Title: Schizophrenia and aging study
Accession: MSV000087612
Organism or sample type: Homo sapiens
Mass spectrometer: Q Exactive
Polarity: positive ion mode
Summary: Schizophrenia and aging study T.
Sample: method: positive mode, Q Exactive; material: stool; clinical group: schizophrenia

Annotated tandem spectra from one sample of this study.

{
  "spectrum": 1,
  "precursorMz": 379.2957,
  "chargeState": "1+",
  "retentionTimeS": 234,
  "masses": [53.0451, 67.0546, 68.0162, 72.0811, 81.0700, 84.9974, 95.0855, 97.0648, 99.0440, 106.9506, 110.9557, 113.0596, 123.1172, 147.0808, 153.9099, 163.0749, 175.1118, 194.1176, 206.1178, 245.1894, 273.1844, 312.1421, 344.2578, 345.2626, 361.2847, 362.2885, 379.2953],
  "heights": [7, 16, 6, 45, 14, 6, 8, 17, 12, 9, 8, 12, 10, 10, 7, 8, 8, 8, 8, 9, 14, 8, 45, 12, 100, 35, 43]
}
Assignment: Likely formula C22H38N2O3 ([M+H]+, ion C22H39N2O3+).
Assigned peaks: 379.2953 = C22H39N2O3+ (precursor); 361.2847 = C22H37N2O2+ (H2O lost); 344.2578 = C22H34NO2+ (H2O + NH3 lost); 245.1894 = C17H25O+ (C5H14N2O2 lost); 206.1178 = C12H16NO2+ (C10H23NO lost); 194.1176 = C11H16NO2+ (C11H23NO lost); 175.1118 = C12H15O+; 163.0749 = C10H11O2+; 147.0808 = C10H11O+; 123.1172 = C9H15+; 113.0596 = C6H9O2+; 99.0440 = C5H7O2+; 97.0648 = C6H9O+; 95.0855 = C7H11+; 81.0700 = C6H9+; 72.0811 = C4H10N+; 67.0546 = C5H7+

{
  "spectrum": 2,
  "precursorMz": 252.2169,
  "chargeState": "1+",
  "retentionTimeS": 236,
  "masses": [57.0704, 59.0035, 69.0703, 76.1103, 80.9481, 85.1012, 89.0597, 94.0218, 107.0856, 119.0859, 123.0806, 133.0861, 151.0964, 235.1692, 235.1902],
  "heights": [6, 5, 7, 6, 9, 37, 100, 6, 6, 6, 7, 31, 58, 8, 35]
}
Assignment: Likely formula C12H26O4 ([M+NH4]+, ion C12H30NO4+). Class: Organooxygen compounds.
Possible structures for C12H26O4 [M+NH4]+ (probability): 2-[2-(2-hexoxyethoxy)ethoxy]ethanol, CCCCCCOCCOCCOCCO, p=0.30; 2-[2-[2-(4-methylpentoxy)ethoxy]ethoxy]ethanol, CC(C)CCCOCCOCCOCCO, p=0.16; not listed, p=0.54
Assigned peaks: 235.1902 = C12H27O4+ (NH3 lost); 151.0964 = C6H15O4+ (C6H15N lost); 133.0861 = C6H13O3+ (C6H17NO lost); 123.0806 = C8H11O+ (C4H19NO3 lost); 119.0859 = C9H11+ (C3H19NO4 lost); 107.0856 = C8H11+ (C4H19NO4 lost); 89.0597 = C4H9O2+ (C8H21NO2 lost); 85.1012 = C6H13+ (C6H17NO4 lost); 69.0703 = C5H9+ (C7H21NO4 lost); 57.0704 = C4H9+ (C8H21NO4 lost)

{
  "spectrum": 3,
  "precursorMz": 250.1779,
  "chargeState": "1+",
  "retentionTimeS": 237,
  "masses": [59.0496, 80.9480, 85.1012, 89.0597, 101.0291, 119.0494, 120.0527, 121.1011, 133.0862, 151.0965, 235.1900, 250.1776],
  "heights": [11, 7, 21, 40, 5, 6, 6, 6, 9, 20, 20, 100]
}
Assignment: Ion formula C13H25NNaO2+; adduct and structure open. Another ion of the same compound would help confirm this.
Assigned peaks: 250.1776 = C13H25NNaO2+ (precursor); 121.1011 = C9H13+ (C4H12NNaO2 lost); 85.1012 = C6H13+ (C7H12NNaO2 lost); 59.0496 = C3H7O+ (C10H18NNaO lost)

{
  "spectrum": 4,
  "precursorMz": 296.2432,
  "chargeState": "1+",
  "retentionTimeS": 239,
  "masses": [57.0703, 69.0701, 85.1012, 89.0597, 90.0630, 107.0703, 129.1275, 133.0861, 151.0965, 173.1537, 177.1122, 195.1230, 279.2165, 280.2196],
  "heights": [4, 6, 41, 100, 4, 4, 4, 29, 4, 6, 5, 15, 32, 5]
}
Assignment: Likely formula C14H30O5 ([M+NH4]+, ion C14H34NO5+). Class: Organooxygen compounds.
Possible structures for C14H30O5 [M+NH4]+ (probability): 2-[2-[2-[2-(4-methylpentoxy)ethoxy]ethoxy]ethoxy]ethanol, CC(C)CCCOCCOCCOCCOCCO, p=0.12; 2-[2-[2-[2-(3-methylpentoxy)ethoxy]ethoxy]ethoxy]ethanol, CCC(C)CCOCCOCCOCCOCCO, p=0.05; 2-[2-[2-(2-hexoxyethoxy)ethoxy]ethoxy]ethanol, CCCCCCOCCOCCOCCOCCO (in silico), p=0.04; not listed, p=0.79
Assigned peaks: 279.2165 = C14H31O5+ (NH3 lost); 195.1230 = C8H19O5+ (C6H15N lost); 151.0965 = C6H15O4+ (C8H19NO lost); 133.0861 = C6H13O3+ (C8H21NO2 lost); 129.1275 = C8H17O+ (C6H17NO4 lost); 107.0703 = C4H11O3+ (C10H23NO2 lost); 89.0597 = C4H9O2+; 85.1012 = C6H13+; 69.0701 = C5H9+; 57.0703 = C4H9+

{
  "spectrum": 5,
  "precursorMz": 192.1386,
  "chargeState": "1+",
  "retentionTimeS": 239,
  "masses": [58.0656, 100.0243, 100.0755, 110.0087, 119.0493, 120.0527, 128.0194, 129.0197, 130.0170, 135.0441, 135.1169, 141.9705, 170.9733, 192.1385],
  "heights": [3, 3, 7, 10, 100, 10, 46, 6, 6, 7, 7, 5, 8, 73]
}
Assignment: Ion formula C12H18NO+; adduct and structure open. Class: Benzene and substituted derivatives.
Assigned peaks: 192.1385 = C12H18NO+ (precursor); 135.1169 = C10H15+ (C2H3NO lost); 119.0493 = C8H7O+ (C4H11N lost); 100.0755 = C5H10NO+ (C7H8 lost)

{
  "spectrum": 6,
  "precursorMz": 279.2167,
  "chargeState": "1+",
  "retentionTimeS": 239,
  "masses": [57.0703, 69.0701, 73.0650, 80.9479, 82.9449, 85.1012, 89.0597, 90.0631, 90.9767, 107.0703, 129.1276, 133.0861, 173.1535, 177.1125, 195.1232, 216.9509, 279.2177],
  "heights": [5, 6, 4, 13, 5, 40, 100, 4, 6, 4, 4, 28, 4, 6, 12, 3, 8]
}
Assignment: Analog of Tetraethyleneglycol monobutyl ether (CCCCOCCOCCOCCOCCO); mass difference +28.0313, +C2H4. So [M+H]+ of C14H30O5. The formula is firmer than the structure. May be an in-source fragment of 4.
Assigned peaks: 279.2177 = C14H31O5+ (precursor); 195.1232 = C8H19O5+ (C6H12 lost); 177.1125 = C8H17O4+ (C6H14O lost); 173.1535 = C10H21O2+ (C4H10O3 lost); 133.0861 = C6H13O3+ (C8H18O2 lost); 129.1276 = C8H17O+ (C6H14O4 lost); 107.0703 = C4H11O3+ (C10H20O2 lost); 89.0597 = C4H9O2+ (C10H22O3 lost); 85.1012 = C6H13+ (C8H18O5 lost); 73.0650 = C4H9O+; 57.0703 = C4H9+

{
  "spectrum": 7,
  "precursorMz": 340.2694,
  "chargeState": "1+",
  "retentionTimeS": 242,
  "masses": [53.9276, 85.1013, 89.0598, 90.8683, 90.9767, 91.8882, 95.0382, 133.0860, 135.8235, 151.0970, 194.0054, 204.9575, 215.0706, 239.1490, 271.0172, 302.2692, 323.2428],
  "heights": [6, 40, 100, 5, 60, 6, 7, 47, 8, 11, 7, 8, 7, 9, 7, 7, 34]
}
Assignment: Likely formula C16H34O6 ([M+NH4]+, ion C16H38NO6+).
Possible structures for C16H34O6 [M+NH4]+ (probability): CCC(C)CCOCCOCCOCCOCCOCCO, p=0.24; CC(C)CCCOCCOCCOCCOCCOCCO, p=0.15; 2-[2-[2-[2-(2-hexoxyethoxy)ethoxy]ethoxy]ethoxy]ethanol, CCCCCCOCCOCCOCCOCCOCCO, p=0.10; CCCC(C)COCCOCCOCCOCCOCCO, p=0.04; not listed, p=0.47
Assigned peaks: 323.2428 = C16H35O6+ (NH3 lost); 239.1490 = C10H23O6+ (C6H15N lost); 151.0970 = C6H15O4+ (C10H23NO2 lost); 133.0860 = C6H13O3+; 89.0598 = C4H9O2+; 85.1013 = C6H13+

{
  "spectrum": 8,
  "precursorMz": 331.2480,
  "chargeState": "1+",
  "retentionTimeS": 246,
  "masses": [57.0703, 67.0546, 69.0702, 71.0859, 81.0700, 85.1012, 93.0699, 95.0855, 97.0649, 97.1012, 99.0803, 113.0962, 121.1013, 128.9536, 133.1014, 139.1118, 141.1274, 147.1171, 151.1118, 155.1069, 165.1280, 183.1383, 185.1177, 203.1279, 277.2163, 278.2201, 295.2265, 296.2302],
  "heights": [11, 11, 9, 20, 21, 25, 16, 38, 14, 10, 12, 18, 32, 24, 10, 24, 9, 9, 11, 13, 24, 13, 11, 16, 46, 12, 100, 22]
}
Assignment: Likely formula C18H34O5 ([M+H]+, ion C18H35O5+).
Assigned peaks: 295.2265 = C18H31O3+ (2 H2O lost); 277.2163 = C18H29O2+ (3 H2O lost); 203.1279 = C10H19O4+ (C8H16O lost); 185.1177 = C10H17O3+ (C8H18O2 lost); 183.1383 = C11H19O2+ (C7H16O3 lost); 165.1280 = C11H17O+ (C7H18O4 lost); 155.1069 = C9H15O2+ (C9H20O3 lost); 151.1118 = C10H15O+ (C8H20O4 lost); 147.1171 = C11H15+ (C7H20O5 lost); 141.1274 = C9H17O+ (C9H18O4 lost); 139.1118 = C9H15O+ (C9H20O4 lost); 133.1014 = C10H13+ (C8H22O5 lost); 121.1013 = C9H13+; 113.0962 = C7H13O+; 99.0803 = C6H11O+; 97.1012 = C7H13+; 97.0649 = C6H9O+; 95.0855 = C7H11+; 93.0699 = C7H9+; 85.1012 = C6H13+; 81.0700 = C6H9+; 71.0859 = C5H11+; 69.0702 = C5H9+; 67.0546 = C5H7+; 57.0703 = C4H9+
